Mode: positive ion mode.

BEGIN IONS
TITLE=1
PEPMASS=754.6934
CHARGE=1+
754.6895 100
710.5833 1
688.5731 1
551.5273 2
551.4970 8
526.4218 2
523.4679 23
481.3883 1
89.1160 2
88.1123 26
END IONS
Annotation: The ion is C46H92NO6+. Likely class: Glycerolipids. Confidence 0.98. Observed at 9.2 min.
Annotated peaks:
754.6895 C46H92NO6+ (precursor)
523.4679 C33H63O4+

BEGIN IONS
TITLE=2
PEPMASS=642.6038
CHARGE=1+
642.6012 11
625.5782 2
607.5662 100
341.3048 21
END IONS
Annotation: Best ion formula, uncertain: C39H80NO5+. Observed at 8.9 min.
Annotated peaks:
642.6012 C39H80NO5+ (precursor)
607.5662 C39H75O4+ (loss of H2O + NH3)
341.3048 C21H41O3+

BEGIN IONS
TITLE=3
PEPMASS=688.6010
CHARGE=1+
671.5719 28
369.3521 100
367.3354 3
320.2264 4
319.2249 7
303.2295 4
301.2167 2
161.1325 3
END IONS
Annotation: Fragments are those of a cholesteryl ester. Mass fits CE 20:5, C47H74O2, as [M+NH4]+. Observed at 9.2 min.
Annotated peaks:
671.5719 C47H75O2+ (loss of NH3)
369.3521 C27H45+

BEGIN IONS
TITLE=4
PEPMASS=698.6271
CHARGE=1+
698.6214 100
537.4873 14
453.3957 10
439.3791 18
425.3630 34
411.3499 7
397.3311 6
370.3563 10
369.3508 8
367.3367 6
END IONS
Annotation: [M+NH4]+ of TG 39:0, C42H80O6 (rule-based lipid annotation). Sum composition; the individual chains are not resolved. Observed at 9.3 min.
Annotated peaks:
698.6214 C42H84NO6+ (precursor)
537.4873 C34H65O4+
453.3957 C28H53O4+
439.3791 C27H51O4+
425.3630 C26H49O4+
397.3311 C24H45O4+
370.3563 C27H46+•
369.3508 C27H45+
367.3367 C27H43+

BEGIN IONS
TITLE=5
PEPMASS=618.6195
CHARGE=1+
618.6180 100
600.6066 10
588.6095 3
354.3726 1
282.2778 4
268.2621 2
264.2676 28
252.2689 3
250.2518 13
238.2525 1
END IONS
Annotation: The ion is C41H80NO2+. Likely class: Sphingolipids. Confidence 1.00. Observed at 8.7 min.
Annotated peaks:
618.6180 C41H80NO2+ (precursor)
600.6066 C41H78NO+ (loss of H2O)
588.6095 C40H78NO+ (loss of CH2O)
282.2778 C18H36NO+
268.2621 C17H34NO+
264.2676 C18H34N+
252.2689 C17H34N+
250.2518 C17H32N+

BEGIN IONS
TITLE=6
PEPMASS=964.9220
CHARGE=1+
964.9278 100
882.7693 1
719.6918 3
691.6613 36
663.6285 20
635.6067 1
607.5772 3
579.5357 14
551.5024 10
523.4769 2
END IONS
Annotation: Best ion formula, uncertain: C61H122NO6+. Observed at 11.9 min.
Annotated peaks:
964.9278 C61H122NO6+ (precursor)
719.6918 C47H91O4+
691.6613 C45H87O4+
663.6285 C43H83O4+
579.5357 C37H71O4+
551.5024 C35H67O4+

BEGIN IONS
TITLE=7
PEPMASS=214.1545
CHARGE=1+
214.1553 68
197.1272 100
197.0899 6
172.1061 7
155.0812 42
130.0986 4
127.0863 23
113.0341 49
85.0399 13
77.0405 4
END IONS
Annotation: Best ion formula, uncertain: C10H20N3O2+. Confidence 0.74. Observed at 18.3 min.
Annotated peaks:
214.1553 C10H20N3O2+ (precursor)
197.1272 C10H17N2O2+ (loss of NH3)
172.1061 C7H14N3O2+ (loss of C3H6)
155.0812 C7H11N2O2+ (loss of C3H9N)
127.0863 C6H11N2O+ (loss of C4H9NO)
113.0341 C4H5N2O2+
85.0399 C3H5N2O+

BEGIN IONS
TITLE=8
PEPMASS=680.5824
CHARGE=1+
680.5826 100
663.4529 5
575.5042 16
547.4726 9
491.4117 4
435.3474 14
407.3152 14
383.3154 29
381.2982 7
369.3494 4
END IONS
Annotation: The ion is C41H78NO6+. Likely class: Glycerolipids. Confidence 0.97. Observed at 8.5 min.
Annotated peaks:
680.5826 C41H78NO6+ (precursor)
547.4726 C35H63O4+
491.4117 C31H55O4+
435.3474 C27H47O4+
407.3152 C25H43O4+
383.3154 C23H43O4+
381.2982 C23H41O4+
369.3494 C27H45+

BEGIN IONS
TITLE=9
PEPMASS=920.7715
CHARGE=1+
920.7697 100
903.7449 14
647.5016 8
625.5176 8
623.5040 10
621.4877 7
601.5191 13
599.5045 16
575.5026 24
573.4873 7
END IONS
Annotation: The ion is C59H102NO6+. Likely class: Glycerolipids. Confidence 1.00. Observed at 10.1 min.
Annotated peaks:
920.7697 C59H102NO6+ (precursor)
903.7449 C59H99O6+ (loss of NH3)
647.5016 C43H67O4+
625.5176 C41H69O4+
623.5040 C41H67O4+
621.4877 C41H65O4+
601.5191 C39H69O4+
575.5026 C37H67O4+
573.4873 C37H65O4+

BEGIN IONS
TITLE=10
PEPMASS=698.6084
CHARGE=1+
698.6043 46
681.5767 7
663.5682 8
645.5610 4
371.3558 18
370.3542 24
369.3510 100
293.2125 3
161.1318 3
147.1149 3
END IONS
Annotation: Ion C45H80NO4+, likely [M+NH4]+ of C45H76O4; structure open. Likely class: Steroids and steroid derivatives. Confidence 0.93. Observed at 8.8 min.
Annotated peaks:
698.6043 C45H80NO4+ (precursor)
681.5767 C45H77O4+ (loss of NH3)
663.5682 C45H75O3+ (loss of H2O + NH3)
369.3510 C27H45+

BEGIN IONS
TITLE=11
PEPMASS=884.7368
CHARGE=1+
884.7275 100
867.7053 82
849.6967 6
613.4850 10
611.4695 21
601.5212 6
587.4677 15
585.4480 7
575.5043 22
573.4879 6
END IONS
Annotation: The ion is C55H98NO7+. Likely class: Glycerolipids. Confidence 0.98. Observed at 9.1 min.
Annotated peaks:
884.7275 C55H98NO7+ (precursor)
867.7053 C55H95O7+ (loss of NH3)
849.6967 C55H93O6+ (loss of H2O + NH3)
613.4850 C39H65O5+
611.4695 C39H63O5+
601.5212 C39H69O4+
587.4677 C37H63O5+
585.4480 C37H61O5+
573.4879 C37H65O4+

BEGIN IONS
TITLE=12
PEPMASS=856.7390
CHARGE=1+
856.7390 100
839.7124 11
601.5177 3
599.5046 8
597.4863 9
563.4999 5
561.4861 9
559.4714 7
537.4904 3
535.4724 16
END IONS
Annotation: The ion is C54H98NO6+. Likely class: Glycerolipids. Confidence 1.00. Observed at 10.0 min.
Annotated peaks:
856.7390 C54H98NO6+ (precursor)
839.7124 C54H95O6+ (loss of NH3)
601.5177 C39H69O4+
599.5046 C39H67O4+
597.4863 C39H65O4+
563.4999 C36H67O4+
561.4861 C36H65O4+
559.4714 C36H63O4+
537.4904 C37H63NO+•
535.4724 C34H63O4+

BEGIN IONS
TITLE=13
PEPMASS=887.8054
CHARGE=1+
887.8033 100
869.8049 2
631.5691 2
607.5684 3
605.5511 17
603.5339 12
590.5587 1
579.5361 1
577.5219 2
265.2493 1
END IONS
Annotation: Ion C57H107O6+, likely [M+H]+ of C57H106O6; structure open. Likely class: Glycerolipids. Confidence 0.97. Observed at 10.9 min.
Annotated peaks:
887.8033 C57H107O6+ (precursor)
607.5684 C39H75O4+
605.5511 C39H73O4+
603.5339 C39H71O4+
579.5361 C37H71O4+

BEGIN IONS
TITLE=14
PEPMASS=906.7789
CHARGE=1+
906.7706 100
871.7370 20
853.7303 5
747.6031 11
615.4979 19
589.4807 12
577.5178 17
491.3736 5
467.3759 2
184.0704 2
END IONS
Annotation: The ion is C55H104NO8+. Likely class: Glycerolipids. Confidence 0.99. Observed at 8.8 min.
Annotated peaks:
906.7706 C55H104NO8+ (precursor)
871.7370 C55H99O7+ (loss of H2O + NH3)
853.7303 C55H97O6+ (loss of 2 H2O + NH3)
747.6031 C45H81NO7+•
589.4807 C37H65O5+
577.5178 C37H69O4+
491.3736 C30H51O5+

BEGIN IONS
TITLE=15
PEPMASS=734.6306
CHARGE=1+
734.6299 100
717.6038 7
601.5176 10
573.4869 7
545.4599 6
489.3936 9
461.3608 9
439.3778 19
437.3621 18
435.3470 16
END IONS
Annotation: The ion is C45H84NO6+. Likely class: Glycerolipids. Confidence 1.00. Observed at 9.0 min.
Annotated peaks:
734.6299 C45H84NO6+ (precursor)
717.6038 C45H81O6+ (loss of NH3)
601.5176 C39H69O4+
573.4869 C37H65O4+
489.3936 C31H53O4+
461.3608 C29H49O4+
439.3778 C27H51O4+
437.3621 C27H49O4+
435.3470 C27H47O4+

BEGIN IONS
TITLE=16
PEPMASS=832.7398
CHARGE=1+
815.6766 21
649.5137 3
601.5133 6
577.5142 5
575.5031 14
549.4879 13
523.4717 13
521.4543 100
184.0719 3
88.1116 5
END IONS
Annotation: Ion C52H98NO6+, likely [M+NH4]+ of C52H94O6; structure open. Likely class: Glycerolipids. Confidence 0.95. Observed at 9.4 min.
Annotated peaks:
601.5133 C39H69O4+
577.5142 C37H69O4+
575.5031 C37H67O4+
549.4879 C35H65O4+
523.4717 C33H63O4+
521.4543 C33H61O4+

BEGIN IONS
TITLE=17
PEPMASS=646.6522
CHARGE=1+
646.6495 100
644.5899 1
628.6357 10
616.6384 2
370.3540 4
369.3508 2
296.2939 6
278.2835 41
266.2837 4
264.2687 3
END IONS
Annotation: Ion C43H84NO2+, likely [M+H-H2O]+ of C43H85NO3; structure open. Likely class: Sphingolipids. Confidence 0.99. Observed at 9.0 min.
Annotated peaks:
646.6495 C43H84NO2+ (precursor)
628.6357 C43H82NO+ (loss of H2O)
616.6384 C42H82NO+ (loss of CH2O)
296.2939 C19H38NO+
278.2835 C19H36N+
266.2837 C18H36N+
264.2687 C18H34N+

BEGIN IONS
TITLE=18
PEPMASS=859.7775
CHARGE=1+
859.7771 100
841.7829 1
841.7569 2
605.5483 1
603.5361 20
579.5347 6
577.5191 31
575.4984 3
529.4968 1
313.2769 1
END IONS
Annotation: Ion C55H103O6+, likely [M+H]+ of C55H102O6; structure open. Likely class: Glycerolipids. Confidence 0.99. Observed at 10.6 min.
Annotated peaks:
859.7771 C55H103O6+ (precursor)
841.7569 C55H101O5+ (loss of H2O)
603.5361 C39H71O4+
579.5347 C37H71O4+
577.5191 C37H69O4+
575.4984 C37H67O4+
529.4968 C36H65O2+

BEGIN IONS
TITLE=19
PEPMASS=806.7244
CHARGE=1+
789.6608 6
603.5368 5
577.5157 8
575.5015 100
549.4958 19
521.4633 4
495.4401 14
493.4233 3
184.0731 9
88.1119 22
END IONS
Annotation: The ion is C50H96NO6+. Likely class: Glycerolipids. Confidence 0.98. Observed at 9.3 min.
Annotated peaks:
603.5368 C39H71O4+
577.5157 C37H69O4+
575.5015 C37H67O4+
495.4401 C31H59O4+

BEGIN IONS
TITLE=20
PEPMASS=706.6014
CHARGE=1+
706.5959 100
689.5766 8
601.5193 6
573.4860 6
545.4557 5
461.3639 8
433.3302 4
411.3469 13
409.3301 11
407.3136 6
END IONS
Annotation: triacylglycerol; TG 40:3; C43H76O6; [M+NH4]+. Observed at 8.6 min.
Annotated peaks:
706.5959 C43H80NO6+ (precursor)
601.5193 C39H69O4+
573.4860 C37H65O4+
545.4557 C35H61O4+
461.3639 C29H49O4+
433.3302 C27H45O4+
411.3469 C25H47O4+
409.3301 C25H45O4+
407.3136 C25H43O4+

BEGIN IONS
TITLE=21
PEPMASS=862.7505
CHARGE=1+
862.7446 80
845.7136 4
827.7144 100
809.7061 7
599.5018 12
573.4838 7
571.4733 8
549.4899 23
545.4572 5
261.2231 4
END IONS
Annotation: Ion C53H100NO7+, likely [M+NH4]+ of C53H96O7; structure open. Confidence 0.92. Observed at 9.0 min.
Annotated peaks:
862.7446 C53H100NO7+ (precursor)
845.7136 C53H97O7+ (loss of NH3)
827.7144 C53H95O6+ (loss of H2O + NH3)
573.4838 C37H65O4+
549.4899 C35H65O4+
545.4572 C35H61O4+

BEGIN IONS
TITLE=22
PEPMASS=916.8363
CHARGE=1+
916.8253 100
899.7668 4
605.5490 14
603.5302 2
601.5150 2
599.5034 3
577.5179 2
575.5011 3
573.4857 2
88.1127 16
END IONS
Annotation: The ion is C58H110NO6+. Confidence 0.95. Observed at 10.2 min.
Annotated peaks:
916.8253 C58H110NO6+ (precursor)
605.5490 C39H73O4+
603.5302 C39H71O4+
601.5150 C39H69O4+
577.5179 C37H69O4+
575.5011 C37H67O4+
573.4857 C37H65O4+

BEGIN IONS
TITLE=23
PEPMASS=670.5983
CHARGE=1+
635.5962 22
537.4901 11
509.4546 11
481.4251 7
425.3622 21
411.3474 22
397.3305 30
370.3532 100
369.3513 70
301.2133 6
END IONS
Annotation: Lipid: TG 37:0 (C40H76O6, [M+NH4]+). Observed at 9.0 min.
Annotated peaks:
509.4546 C32H61O4+
481.4251 C30H57O4+
425.3622 C26H49O4+
411.3474 C25H47O4+
397.3305 C24H45O4+
301.2133 C20H29O2+

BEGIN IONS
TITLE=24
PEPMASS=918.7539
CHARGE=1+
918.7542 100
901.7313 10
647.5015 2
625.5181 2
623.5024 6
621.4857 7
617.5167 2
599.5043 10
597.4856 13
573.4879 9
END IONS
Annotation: The ion is C59H100NO6+. Likely class: Glycerolipids. Confidence 1.00. Observed at 9.8 min.
Annotated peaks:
918.7542 C59H100NO6+ (precursor)
901.7313 C59H97O6+ (loss of NH3)
647.5015 C43H67O4+
625.5181 C41H69O4+
623.5024 C41H67O4+
621.4857 C41H65O4+
597.4856 C39H65O4+
573.4879 C37H65O4+

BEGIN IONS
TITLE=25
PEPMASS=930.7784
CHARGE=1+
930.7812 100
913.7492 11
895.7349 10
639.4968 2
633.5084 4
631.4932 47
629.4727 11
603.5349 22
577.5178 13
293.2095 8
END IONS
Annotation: [M+NH4]+ of C57H100O8. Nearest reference: TG 54:5;O2; the fit is partial. Class: triacylglycerol. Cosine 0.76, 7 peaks. Observed at 9.1 min.
Annotated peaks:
930.7812 C57H104NO8+ (precursor)
631.4932 C39H67O6+
603.5349 C39H71O4+
293.2095 C18H29O3+

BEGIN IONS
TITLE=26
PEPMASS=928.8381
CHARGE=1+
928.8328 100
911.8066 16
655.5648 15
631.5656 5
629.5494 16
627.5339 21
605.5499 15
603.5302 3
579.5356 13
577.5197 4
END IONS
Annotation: The ion is C59H110NO6+. Likely class: Glycerolipids. Confidence 0.99. Observed at 10.7 min.
Annotated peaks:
928.8328 C59H110NO6+ (precursor)
911.8066 C59H107O6+ (loss of NH3)
655.5648 C43H75O4+
631.5656 C41H75O4+
629.5494 C41H73O4+
627.5339 C41H71O4+
605.5499 C39H73O4+
603.5302 C39H71O4+
577.5197 C37H69O4+

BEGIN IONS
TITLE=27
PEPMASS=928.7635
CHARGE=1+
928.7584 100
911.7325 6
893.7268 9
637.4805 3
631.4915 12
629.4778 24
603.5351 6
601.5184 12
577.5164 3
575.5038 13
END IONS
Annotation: The ion is C55H103NNaO8+. Another ion of the same compound would help confirm this. Confidence 0.96. Observed at 8.8 min.
Annotated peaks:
928.7584 C55H103NNaO8+ (precursor)
911.7325 C55H100NaO8+ (loss of NH3)
629.4778 C37H66NaO6+
575.5038 C37H67O4+

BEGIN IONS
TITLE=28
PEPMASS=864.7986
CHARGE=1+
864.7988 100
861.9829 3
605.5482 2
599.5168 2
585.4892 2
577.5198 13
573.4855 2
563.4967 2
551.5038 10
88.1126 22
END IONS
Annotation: The ion is C54H106NO6+. Likely class: Glycerolipids. Confidence 0.98. Observed at 10.1 min.
Annotated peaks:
864.7988 C54H106NO6+ (precursor)
605.5482 C39H73O4+
577.5198 C37H69O4+
551.5038 C35H67O4+

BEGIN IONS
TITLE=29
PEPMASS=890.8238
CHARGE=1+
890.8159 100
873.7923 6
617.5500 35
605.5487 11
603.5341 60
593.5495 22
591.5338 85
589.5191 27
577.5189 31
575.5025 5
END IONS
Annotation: Ion C56H108NO6+, likely [M+NH4]+ of C56H104O6; structure open. Likely class: Glycerolipids. Confidence 1.00. Observed at 10.7 min.
Annotated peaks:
890.8159 C56H108NO6+ (precursor)
873.7923 C56H105O6+ (loss of NH3)
617.5500 C40H73O4+
605.5487 C39H73O4+
603.5341 C39H71O4+
593.5495 C38H73O4+
591.5338 C38H71O4+
589.5191 C38H69O4+
577.5189 C37H69O4+
575.5025 C37H67O4+

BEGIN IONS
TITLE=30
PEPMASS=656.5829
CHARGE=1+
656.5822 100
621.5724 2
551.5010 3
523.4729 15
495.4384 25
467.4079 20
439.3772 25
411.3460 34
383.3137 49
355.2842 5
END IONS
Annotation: The ion is C39H78NO6+. Likely class: Glycerolipids. Confidence 1.00. Observed at 8.8 min.
Annotated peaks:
656.5822 C39H78NO6+ (precursor)
551.5010 C35H67O4+
495.4384 C31H59O4+
467.4079 C29H55O4+
439.3772 C27H51O4+
411.3460 C25H47O4+
383.3137 C23H43O4+
355.2842 C21H39O4+

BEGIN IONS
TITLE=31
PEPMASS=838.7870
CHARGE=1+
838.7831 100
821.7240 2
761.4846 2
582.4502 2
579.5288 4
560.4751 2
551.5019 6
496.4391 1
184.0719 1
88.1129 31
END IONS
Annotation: The ion is C52H104NO6+. Likely class: Glycerolipids. Confidence 0.99. Observed at 10.1 min.
Annotated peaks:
838.7831 C52H104NO6+ (precursor)
579.5288 C37H71O4+
551.5019 C35H67O4+

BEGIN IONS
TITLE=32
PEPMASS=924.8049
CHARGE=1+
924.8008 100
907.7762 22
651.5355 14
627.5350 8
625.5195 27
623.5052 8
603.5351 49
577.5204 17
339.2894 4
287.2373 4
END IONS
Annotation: The ion is C59H106NO6+. Likely class: Glycerolipids. Confidence 1.00. Observed at 10.4 min.
Annotated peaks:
924.8008 C59H106NO6+ (precursor)
907.7762 C59H103O6+ (loss of NH3)
651.5355 C43H71O4+
627.5350 C41H71O4+
625.5195 C41H69O4+
623.5052 C41H67O4+
603.5351 C39H71O4+
339.2894 C21H39O3+
287.2373 C20H31O+

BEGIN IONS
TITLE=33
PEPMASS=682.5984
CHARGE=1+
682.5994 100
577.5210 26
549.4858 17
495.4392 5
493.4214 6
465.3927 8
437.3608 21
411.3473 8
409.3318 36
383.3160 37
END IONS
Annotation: The ion is C41H80NO6+. Likely class: Glycerolipids. Confidence 0.99. Observed at 8.8 min.
Annotated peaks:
682.5994 C41H80NO6+ (precursor)
549.4858 C35H65O4+
495.4392 C31H59O4+
493.4214 C31H57O4+
465.3927 C29H53O4+
437.3608 C27H49O4+
411.3473 C25H47O4+
409.3318 C25H45O4+
383.3160 C23H43O4+

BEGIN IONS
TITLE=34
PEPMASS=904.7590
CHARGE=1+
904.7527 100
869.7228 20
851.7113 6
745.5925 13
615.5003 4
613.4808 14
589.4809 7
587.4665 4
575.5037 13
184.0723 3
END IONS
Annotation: Ion C55H102NO8+, likely [M+NH4]+ of C55H98O8; structure open. Likely class: Glycerolipids. Confidence 0.98. Observed at 8.5 min.
Annotated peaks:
904.7527 C55H102NO8+ (precursor)
869.7228 C55H97O7+ (loss of H2O + NH3)
851.7113 C55H95O6+ (loss of 2 H2O + NH3)
745.5925 C46H81O7+
615.5003 C39H67O5+
589.4809 C37H65O5+
587.4665 C37H63O5+
575.5037 C37H67O4+
184.0723 C9H12O4+•

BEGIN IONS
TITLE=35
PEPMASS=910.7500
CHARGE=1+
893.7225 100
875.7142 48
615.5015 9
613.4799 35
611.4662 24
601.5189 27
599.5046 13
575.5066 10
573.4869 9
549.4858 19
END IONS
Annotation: The ion is C55H101NNaO7+. Another ion of the same compound would help confirm this. Confidence 0.95. Observed at 9.0 min.
Annotated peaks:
893.7225 C55H98NaO7+ (loss of NH3)
611.4662 C37H64NaO5+
599.5046 C39H67O4+

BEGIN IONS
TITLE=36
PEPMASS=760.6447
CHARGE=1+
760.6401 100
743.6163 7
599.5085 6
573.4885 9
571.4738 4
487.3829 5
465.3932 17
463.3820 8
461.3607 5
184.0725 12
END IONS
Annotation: Precursor ion composition C47H86NO6+; no structure assigned. Observed at 9.1 min.
Annotated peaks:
760.6401 C47H86NO6+ (precursor)
743.6163 C47H83O6+ (loss of NH3)
573.4885 C37H65O4+
571.4738 C37H63O4+
465.3932 C29H53O4+
461.3607 C29H49O4+
184.0725 C9H12O4+•

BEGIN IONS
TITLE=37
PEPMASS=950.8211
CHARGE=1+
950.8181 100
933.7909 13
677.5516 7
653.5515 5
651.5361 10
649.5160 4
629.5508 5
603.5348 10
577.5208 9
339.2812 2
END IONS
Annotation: The ion is C61H108NO6+. Likely class: Glycerolipids. Confidence 1.00. Observed at 10.4 min.
Annotated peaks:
950.8181 C61H108NO6+ (precursor)
933.7909 C61H105O6+ (loss of NH3)
677.5516 C45H73O4+
653.5515 C43H73O4+
651.5361 C43H71O4+
649.5160 C43H69O4+
629.5508 C41H73O4+
603.5348 C39H71O4+

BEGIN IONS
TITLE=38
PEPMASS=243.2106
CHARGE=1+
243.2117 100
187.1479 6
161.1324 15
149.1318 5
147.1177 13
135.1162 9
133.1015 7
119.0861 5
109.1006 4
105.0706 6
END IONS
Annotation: The ion is C18H27+. Confidence 1.00. Observed at 11.0 min.
Annotated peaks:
243.2117 C18H27+ (precursor)
187.1479 C14H19+ (loss of C4H8)
161.1324 C12H17+ (loss of C6H10)
149.1318 C11H17+ (loss of C7H10)
135.1162 C10H15+
133.1015 C10H13+
119.0861 C9H11+
109.1006 C8H13+
105.0706 C8H9+

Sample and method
Organism or sample type: Homo sapiens
Material: plasma
Title: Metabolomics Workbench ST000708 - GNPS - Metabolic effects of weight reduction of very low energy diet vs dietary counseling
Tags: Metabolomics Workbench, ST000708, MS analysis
